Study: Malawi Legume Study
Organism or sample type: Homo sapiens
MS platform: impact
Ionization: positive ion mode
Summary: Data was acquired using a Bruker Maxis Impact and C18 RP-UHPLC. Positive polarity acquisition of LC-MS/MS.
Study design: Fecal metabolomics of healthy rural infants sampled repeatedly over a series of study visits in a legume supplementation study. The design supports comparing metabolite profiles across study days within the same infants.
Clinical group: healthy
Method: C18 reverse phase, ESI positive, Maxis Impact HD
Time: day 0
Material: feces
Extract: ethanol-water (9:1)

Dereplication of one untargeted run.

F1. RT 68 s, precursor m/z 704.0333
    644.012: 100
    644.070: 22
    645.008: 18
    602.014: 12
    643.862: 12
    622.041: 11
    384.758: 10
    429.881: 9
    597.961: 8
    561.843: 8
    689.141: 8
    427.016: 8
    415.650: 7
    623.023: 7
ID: Best formula C18H20F3N3O21S as [M+H]+; not identified further.
Peak formulas, by exact mass: 597.961 = C15H11F3NO19S+; 644.012 = C16H17F3N3O19S+ (C2H4O2 lost); 644.070 = C17H21F3N3O20+ (COS lost)

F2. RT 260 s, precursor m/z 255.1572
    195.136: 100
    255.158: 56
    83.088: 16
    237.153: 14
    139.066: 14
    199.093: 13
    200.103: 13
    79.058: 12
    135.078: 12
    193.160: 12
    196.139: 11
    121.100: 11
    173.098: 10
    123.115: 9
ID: The ion is C12H24NaO4+. (p = 0.93).
Peak formulas, by exact mass: 121.100 = C9H13+; 135.078 = C7H12NaO+; 195.136 = C10H20NaO2+ (C2H4O2 lost); 199.093 = C8H16NaO4+ (C4H8 lost); 255.158 = C12H24NaO4+ (precursor)

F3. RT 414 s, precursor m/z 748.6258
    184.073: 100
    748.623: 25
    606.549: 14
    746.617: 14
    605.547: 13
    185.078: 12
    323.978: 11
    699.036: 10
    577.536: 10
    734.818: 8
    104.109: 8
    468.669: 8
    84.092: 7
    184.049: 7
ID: Level 3: PC O-34:0 | C42H86NO7P | [M+H]+.
Peak formulas, by exact mass: 184.073 = C5H15NO4P+; 577.536 = C34H74O4P+; 748.623 = C42H87NO7P+ (precursor)

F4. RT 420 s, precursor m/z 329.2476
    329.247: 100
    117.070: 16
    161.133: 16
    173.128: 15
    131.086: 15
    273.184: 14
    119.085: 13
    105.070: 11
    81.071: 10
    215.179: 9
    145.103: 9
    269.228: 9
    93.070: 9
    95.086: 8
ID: The ion is C22H33O2+. (p = 1.00).
Peak formulas, by exact mass: 81.071 = C6H9+; 93.070 = C7H9+; 95.086 = C7H11+; 105.070 = C8H9+; 117.070 = C9H9+; 119.085 = C9H11+; 131.086 = C10H11+; 161.133 = C12H17+; 215.179 = C16H23+; 269.228 = C20H29+ (C2H4O2 lost); 273.184 = C18H25O2+ (C4H8 lost); 329.247 = C22H33O2+ (precursor)
